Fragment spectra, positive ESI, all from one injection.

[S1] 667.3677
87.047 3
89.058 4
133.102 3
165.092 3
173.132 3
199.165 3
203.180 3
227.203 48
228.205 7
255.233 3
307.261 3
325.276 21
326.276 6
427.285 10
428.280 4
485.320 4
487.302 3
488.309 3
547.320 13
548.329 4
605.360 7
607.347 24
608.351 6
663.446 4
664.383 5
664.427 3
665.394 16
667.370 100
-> Best formula C38H44F2N8O as [M+H]+; not identified further. Retention time: 6.6 min.
Fragment ions: m/z 667.370 precursor; m/z 605.360 C37H44FN7+•; m/z 548.329 C31H40F2N7+; m/z 199.165 C8H19N6+

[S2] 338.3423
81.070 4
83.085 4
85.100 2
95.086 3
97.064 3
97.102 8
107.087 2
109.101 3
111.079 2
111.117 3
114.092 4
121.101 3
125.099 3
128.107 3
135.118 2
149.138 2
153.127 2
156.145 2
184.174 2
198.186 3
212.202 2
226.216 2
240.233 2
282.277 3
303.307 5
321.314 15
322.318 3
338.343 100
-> Ion C22H44NO+, likely [M+H]+ of C22H43NO; structure open. Class: Fatty Acyls. Retention time: 8.3 min.
Fragment ions: m/z 338.343 precursor; m/z 321.314 C22H41O+ loss of NH3; m/z 226.216 C14H28NO+; m/z 212.202 C13H26NO+; m/z 198.186 C12H24NO+; m/z 153.127 C10H17O+; m/z 128.107 C7H14NO+; m/z 121.101 C9H13+; m/z 114.092 C6H12NO+; m/z 111.117 C8H15+; m/z 109.101 C8H13+; m/z 97.102 C7H13+; m/z 97.064 C6H9O+; m/z 95.086 C7H11+; m/z 85.100 C6H13+; m/z 83.085 C6H11+; m/z 81.070 C6H9+

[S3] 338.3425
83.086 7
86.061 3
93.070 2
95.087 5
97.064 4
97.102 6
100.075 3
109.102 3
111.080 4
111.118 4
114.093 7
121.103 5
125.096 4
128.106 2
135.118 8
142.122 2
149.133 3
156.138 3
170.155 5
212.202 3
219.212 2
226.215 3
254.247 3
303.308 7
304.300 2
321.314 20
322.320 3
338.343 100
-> Ion C22H44NO+, likely [M+H]+ of C22H43NO; structure open. Class: Fatty Acyls. Retention time: 8.4 min.
Fragment ions: m/z 338.343 precursor; m/z 321.314 C22H41O+ loss of NH3; m/z 304.300 C21H38N+ loss of CH6O; m/z 254.247 C16H32NO+ loss of C6H12; m/z 226.215 C14H28NO+; m/z 170.155 C10H20NO+; m/z 156.138 C9H18NO+; m/z 149.133 C11H17+; m/z 142.122 C8H16NO+; m/z 128.106 C7H14NO+; m/z 125.096 C8H13O+; m/z 111.080 C7H11O+; m/z 100.075 C5H10NO+; m/z 97.102 C7H13+; m/z 97.064 C6H9O+; m/z 93.070 C7H9+; m/z 86.061 C4H8NO+; m/z 83.086 C6H11+

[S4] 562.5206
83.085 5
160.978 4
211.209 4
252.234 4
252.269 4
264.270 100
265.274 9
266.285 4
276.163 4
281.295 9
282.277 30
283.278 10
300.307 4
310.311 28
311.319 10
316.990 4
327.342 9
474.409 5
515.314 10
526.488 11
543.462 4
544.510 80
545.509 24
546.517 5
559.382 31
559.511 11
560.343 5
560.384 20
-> [M+H]+ of Cer 18:1;O2/18:2, C36H67NO3 (rule-based lipid annotation). Double-bond positions are not determined. Retention time: 9.5 min.
Fragment ions: m/z 544.510 C36H66NO2+ loss of H2O; m/z 310.311 C20H40NO+; m/z 282.277 C18H36NO+; m/z 264.270 C18H34N+; m/z 252.269 C17H34N+; m/z 83.085 C6H11+

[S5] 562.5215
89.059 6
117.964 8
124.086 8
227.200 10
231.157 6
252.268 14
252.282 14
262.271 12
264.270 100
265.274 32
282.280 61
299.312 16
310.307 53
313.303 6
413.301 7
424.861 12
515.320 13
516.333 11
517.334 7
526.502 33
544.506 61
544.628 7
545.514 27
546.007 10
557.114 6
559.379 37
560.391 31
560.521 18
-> Head-group and chain ions give ceramide: Cer 18:1;O2/18:2, C36H67NO3, [M+H]+. Retention time: 9.5 min.
Fragment ions: m/z 545.514 C36H67NO2+•; m/z 544.506 C36H66NO2+ loss of H2O; m/z 282.280 C18H36NO+; m/z 252.268 C17H34N+; m/z 227.200 C14H27O2+

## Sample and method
Sample origin: Homo sapiens
Instrument: maXis impact HD
Study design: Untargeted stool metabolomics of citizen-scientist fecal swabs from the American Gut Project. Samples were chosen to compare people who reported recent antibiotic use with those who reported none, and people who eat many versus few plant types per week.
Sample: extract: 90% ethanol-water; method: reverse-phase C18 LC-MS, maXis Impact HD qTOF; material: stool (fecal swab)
Dataset: American Gut Phase 1 - Metabolomics
Accession: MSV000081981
